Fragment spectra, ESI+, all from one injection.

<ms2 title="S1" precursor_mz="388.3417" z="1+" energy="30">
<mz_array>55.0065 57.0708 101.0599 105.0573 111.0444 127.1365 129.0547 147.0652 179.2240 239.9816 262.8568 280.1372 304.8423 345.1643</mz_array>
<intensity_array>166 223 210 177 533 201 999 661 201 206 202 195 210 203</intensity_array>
<assignment>"" "C4H9+" "C5H9O2+" "" "C6H7O2+" "" "C6H9O3+" "C6H11O4+" "" "" "" "" "" ""</assignment>
</ms2>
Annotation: Ion formula C22H46NO4+; adduct and structure open. (p = 0.95). Elutes at 160 s.

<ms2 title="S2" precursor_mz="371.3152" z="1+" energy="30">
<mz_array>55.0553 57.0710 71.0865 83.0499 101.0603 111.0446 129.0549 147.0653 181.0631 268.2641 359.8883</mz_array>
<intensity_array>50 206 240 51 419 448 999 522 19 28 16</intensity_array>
<assignment>"C4H7+" "C4H9+ (piece *CCCC)" "C5H11+" "C5H7O+" "C5H9O2+" "C6H7O2+" "C6H9O3+" "C6H11O4+" "" "" ""</assignment>
</ms2>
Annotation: Putatively Di(2-ethylhexyl) adipate (C22H42O4, [M+H]+): O(CC(CC)CCCC)C(=O)CCCCC(=O)OCC(CC)CCCC. Compound class: Lipids and lipid-like molecules > Fatty Acyls. Elutes at 155 s.

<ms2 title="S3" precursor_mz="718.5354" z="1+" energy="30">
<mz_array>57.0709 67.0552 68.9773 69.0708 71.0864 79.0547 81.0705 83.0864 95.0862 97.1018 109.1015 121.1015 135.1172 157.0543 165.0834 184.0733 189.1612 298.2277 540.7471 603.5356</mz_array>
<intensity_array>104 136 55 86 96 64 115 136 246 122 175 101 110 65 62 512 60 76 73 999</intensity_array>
<assignment>"C4H9+" "C5H7+" "" "C5H9+" "C5H11+" "C6H7+" "C6H9+" "C6H11+" "C7H11+" "C7H13+" "C8H13+" "C9H13+" "C10H15+" "" "" "C5H15NO4P+" "" "" "" ""</assignment>
</ms2>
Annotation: Lipid: PC 31:1 (C39H76NO8P, [M+H]+). Elutes at 161 s.

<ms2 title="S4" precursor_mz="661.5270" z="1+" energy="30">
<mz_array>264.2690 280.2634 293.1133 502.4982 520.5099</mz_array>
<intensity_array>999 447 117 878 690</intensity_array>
<assignment>"C18H34N+" "" "" "" "C34H66NO2+"</assignment>
</ms2>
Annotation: [M+H]+ of PE-Cer 34:1;O2, C36H73N2O6P. (p = 0.99). Elutes at 163 s.

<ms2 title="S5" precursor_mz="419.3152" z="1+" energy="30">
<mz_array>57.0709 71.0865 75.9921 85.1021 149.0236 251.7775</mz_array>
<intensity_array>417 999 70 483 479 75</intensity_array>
<assignment>"C4H9+" "C5H11+" "" "C6H13+" "C8H5O3+" ""</assignment>
</ms2>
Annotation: Formula only (level 4): ion C26H43O4+; adduct uncertain. Elutes at 160 s.

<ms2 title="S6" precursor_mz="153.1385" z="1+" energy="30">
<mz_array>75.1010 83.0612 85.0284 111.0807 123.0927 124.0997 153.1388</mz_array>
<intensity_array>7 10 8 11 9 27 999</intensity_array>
<assignment>"" "C4H7N2+ loss of C5H10" "" "" "C7H11N2+ loss of C2H6" "" "C9H17N2+ precursor"</assignment>
</ms2>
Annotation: Ion formula C9H17N2+; adduct and structure open. Class: Azoles. (p = 1.00). Elutes at 159 s.

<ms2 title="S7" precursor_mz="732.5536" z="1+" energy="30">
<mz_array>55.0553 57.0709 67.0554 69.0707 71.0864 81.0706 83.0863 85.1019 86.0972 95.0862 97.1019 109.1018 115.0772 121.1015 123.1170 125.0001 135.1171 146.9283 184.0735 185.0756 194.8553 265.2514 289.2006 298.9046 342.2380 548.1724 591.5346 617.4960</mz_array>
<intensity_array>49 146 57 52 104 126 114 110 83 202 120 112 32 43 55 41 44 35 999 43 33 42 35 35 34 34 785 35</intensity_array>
<assignment>"C4H7+" "C4H9+" "C5H7+" "C5H9+" "C5H11+" "C6H9+" "C6H11+" "C6H13+" "C5H12N+" "C7H11+" "C7H13+" "C8H13+" "" "C9H13+" "C9H15+" "C2H6O4P+" "C10H15+" "" "C5H15NO4P+" "" "" "" "" "" "" "" "" ""</assignment>
</ms2>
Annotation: Ion formula C40H79NO8P+; adduct and structure open. Class: Glycerophospholipids. (p = 1.00). Elutes at 178 s.

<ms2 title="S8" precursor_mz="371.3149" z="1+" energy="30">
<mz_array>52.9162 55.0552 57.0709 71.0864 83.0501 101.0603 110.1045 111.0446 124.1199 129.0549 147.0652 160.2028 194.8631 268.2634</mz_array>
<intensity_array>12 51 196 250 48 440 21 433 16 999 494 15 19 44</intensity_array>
<assignment>"" "C4H7+" "C4H9+ (piece *CCCC)" "C5H11+" "C5H7O+" "C5H9O2+" "" "C6H7O2+" "" "C6H9O3+" "C6H11O4+" "" "" ""</assignment>
</ms2>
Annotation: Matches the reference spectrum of Di(2-ethylhexyl) adipate. Formula C22H42O4, ion [M+H]+, structure C(C)C(CCCC)COC(=O)CCCCC(=O)OCC(CC)CCCC. Class: Lipids and lipid-like molecules > Fatty Acyls. Elutes at 164 s.

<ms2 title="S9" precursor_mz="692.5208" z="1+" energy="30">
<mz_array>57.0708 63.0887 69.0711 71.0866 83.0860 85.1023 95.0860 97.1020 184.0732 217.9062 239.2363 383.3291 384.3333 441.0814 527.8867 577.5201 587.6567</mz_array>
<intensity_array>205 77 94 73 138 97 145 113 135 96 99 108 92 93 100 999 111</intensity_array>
<assignment>"C4H9+" "" "C5H9+" "C5H11+" "C6H11+" "C6H13+" "C7H11+" "C7H13+" "C9H12O4+•" "" "" "" "" "" "" "" ""</assignment>
</ms2>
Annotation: Ion formula C37H75NO8P+; adduct and structure open. Class: Glycerophospholipids. (p = 1.00). Elutes at 163 s.

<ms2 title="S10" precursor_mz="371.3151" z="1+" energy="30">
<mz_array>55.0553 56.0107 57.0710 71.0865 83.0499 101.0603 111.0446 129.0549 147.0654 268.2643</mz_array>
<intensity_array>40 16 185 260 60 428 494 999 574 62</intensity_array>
<assignment>"C4H7+" "" "C4H9+ (piece *CCCC)" "C5H11+" "C5H7O+" "C5H9O2+" "C6H7O2+" "C6H9O3+" "C6H11O4+" ""</assignment>
</ms2>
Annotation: [M+H]+, C22H42O4, CCCCC(CC)COC(=O)CCCCC(=O)OCC(CC)CCCC, Di(2-ethylhexyl) adipate [level 2]. Elutes at 183 s.

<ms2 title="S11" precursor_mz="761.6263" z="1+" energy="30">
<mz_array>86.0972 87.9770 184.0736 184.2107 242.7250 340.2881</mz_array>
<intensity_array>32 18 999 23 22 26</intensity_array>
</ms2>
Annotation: Unassigned. Elutes at 161 s.

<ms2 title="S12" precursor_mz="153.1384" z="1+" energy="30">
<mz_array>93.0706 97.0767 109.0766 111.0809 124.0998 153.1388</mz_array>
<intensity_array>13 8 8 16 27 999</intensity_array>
<assignment>"C7H9+ loss of C2H8N2" "C5H9N2+ loss of C4H8" "C6H9N2+ loss of C3H8" "" "" "C9H17N2+ precursor"</assignment>
</ms2>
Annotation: Ion formula C9H17N2+; adduct and structure open. (p = 0.96). Elutes at 183 s.

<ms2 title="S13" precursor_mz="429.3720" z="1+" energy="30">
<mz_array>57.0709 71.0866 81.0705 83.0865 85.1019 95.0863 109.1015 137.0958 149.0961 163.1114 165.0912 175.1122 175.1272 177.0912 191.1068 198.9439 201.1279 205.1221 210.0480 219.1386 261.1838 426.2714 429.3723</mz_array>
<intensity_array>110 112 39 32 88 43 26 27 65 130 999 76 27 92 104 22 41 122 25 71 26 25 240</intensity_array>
<assignment>"C4H9+" "C5H11+" "" "" "C6H13+" "C7H11+" "" "" "C10H13O+" "" "C10H13O2+" "C12H15O+" "" "C11H13O2+" "C12H15O2+" "" "C14H17O+" "" "" "C14H19O2+" "" "" "C29H49O2+ precursor"</assignment>
</ms2>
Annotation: Ion formula C29H49O2+; adduct and structure open. (p = 0.99). Elutes at 176 s.
Possible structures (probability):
  Cc1c(C)c2c(c(C)c1O)C=CC(C)(CCCC(C)CCCC(C)CCCC(C)C)O2 as [M+H]+: 0.12
  Tocopherylquinone, CC1=C(C)C(=O)C(CCC(C)(O)CCCC(C)CCCC(C)CCCC(C)C)=C(C)C1=O as [M+H-H2O]+: 0.09
  Cc1c(C)c2c(c(C)c1O)CCC(C)(CCCC(C)CCCC(C)CCCC(C)(C)O)O2 as [M+H-H2O]+: 0.04
  13-hydroxy-alpha-tocopherol, Cc1c(C)c2c(c(C)c1O)CCC(C)(CCCC(C)CCCC(C)CCCC(C)CO)O2 as [M+H-H2O]+: 0.03
  none of these: 0.72

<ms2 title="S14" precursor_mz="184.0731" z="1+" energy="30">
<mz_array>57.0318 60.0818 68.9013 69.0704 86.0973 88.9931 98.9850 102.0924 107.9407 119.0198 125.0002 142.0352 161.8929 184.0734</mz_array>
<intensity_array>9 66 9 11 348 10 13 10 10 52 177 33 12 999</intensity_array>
<assignment>"" "C3H10N+" "" "" "C5H12N+ loss of H3PO4" "" "" "" "" "" "C2H6O4P+ loss of C3H9N" "" "" "C5H15NO4P+ precursor"</assignment>
</ms2>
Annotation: Ion formula C5H15NO4P+; adduct and structure open. May be an in-source fragment. (p = 1.00). Elutes at 180 s.

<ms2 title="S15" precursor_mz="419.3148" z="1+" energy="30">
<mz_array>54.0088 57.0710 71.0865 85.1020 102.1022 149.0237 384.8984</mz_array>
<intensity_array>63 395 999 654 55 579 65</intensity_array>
<assignment>"" "C4H9+" "C5H11+" "C6H13+" "" "C8H5O3+" ""</assignment>
</ms2>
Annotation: Precursor ion composition C26H43O4+; no structure assigned. Elutes at 169 s.

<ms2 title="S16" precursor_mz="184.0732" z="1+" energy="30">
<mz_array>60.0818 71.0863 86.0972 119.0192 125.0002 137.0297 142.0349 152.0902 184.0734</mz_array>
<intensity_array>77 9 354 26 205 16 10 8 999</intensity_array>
<assignment>"C3H10N+" "" "C5H12N+ loss of H3PO4" "" "C2H6O4P+ loss of C3H9N" "" "" "" "C5H15NO4P+ precursor"</assignment>
</ms2>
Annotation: Ion formula C5H15NO4P+; adduct and structure open. May be an in-source fragment. (p = 1.00). Elutes at 171 s.

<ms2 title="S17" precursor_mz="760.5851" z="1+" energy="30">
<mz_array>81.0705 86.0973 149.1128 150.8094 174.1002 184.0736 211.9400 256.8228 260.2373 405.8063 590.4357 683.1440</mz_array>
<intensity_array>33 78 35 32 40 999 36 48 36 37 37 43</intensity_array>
<assignment>"" "C5H12N+" "" "" "" "C5H15NO4P+" "" "" "" "" "" ""</assignment>
</ms2>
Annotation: PC 34:1, C42H82NO8P, [M+H]+; phosphatidylcholine by its class-specific fragments. Only the total of carbons and double bonds is known. Elutes at 152 s.

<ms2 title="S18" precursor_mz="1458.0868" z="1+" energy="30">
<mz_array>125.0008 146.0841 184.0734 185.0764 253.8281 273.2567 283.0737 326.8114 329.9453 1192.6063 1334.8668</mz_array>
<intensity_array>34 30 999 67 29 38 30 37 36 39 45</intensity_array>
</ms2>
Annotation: No annotation. Elutes at 172 s.

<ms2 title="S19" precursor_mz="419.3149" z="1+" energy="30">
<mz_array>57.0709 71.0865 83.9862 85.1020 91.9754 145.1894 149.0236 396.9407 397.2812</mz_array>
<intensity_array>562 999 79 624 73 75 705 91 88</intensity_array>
<assignment>"C4H9+" "C5H11+" "" "C6H13+" "" "" "C8H5O3+" "" ""</assignment>
</ms2>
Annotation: The ion is best explained as C26H43O4+. Elutes at 178 s.

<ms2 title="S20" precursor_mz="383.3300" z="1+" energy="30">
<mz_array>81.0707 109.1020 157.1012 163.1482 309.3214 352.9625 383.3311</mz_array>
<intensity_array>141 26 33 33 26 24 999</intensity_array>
<assignment>"C6H9+" "C8H13+" "C12H13+" "C12H19+" "" "" "C27H43O+ precursor"</assignment>
</ms2>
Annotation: Ion formula C27H43O+; adduct and structure open. Class: Steroids and steroid derivatives. (p = 0.99). Elutes at 180 s.

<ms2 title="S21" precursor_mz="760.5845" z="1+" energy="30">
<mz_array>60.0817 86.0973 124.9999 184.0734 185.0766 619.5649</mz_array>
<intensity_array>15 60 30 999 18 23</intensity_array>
<assignment>"" "C5H12N+" "" "C5H15NO4P+" "" ""</assignment>
</ms2>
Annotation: PC 34:1, C42H82NO8P, [M+H]+; phosphatidylcholine by its class-specific fragments. Sum composition; the individual chains are not resolved. Elutes at 183 s.

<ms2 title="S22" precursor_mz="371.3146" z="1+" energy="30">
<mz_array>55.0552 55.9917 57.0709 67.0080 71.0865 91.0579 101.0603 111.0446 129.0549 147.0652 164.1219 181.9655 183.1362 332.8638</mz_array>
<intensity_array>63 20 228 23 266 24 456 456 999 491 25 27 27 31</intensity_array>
<assignment>"C4H7+" "" "C4H9+ (piece *CCCC)" "" "C5H11+" "" "C5H9O2+" "C6H7O2+" "C6H9O3+" "C6H11O4+" "" "" "" ""</assignment>
</ms2>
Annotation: C22H42O4, seen as [M+H]+. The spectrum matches Di(2-ethylhexyl) adipate, CCCCC(CC)COC(=O)CCCCC(=O)OCC(CC)CCCC (MSI level 2). Elutes at 173 s.

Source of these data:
Source: Homo sapiens
Mass spectrometer: Thermo Q Exactive Orbitrap
Material: whole blood
Clinical group: MSUD after liver transplant
Method: reversed-phase C18, positive mode
Extract: methanol
Run details: chromatography: Reversed phase; Phenomenex Kinetex C18 (30 x 2.1mm,1.7um); sample source: Whole blood
Title: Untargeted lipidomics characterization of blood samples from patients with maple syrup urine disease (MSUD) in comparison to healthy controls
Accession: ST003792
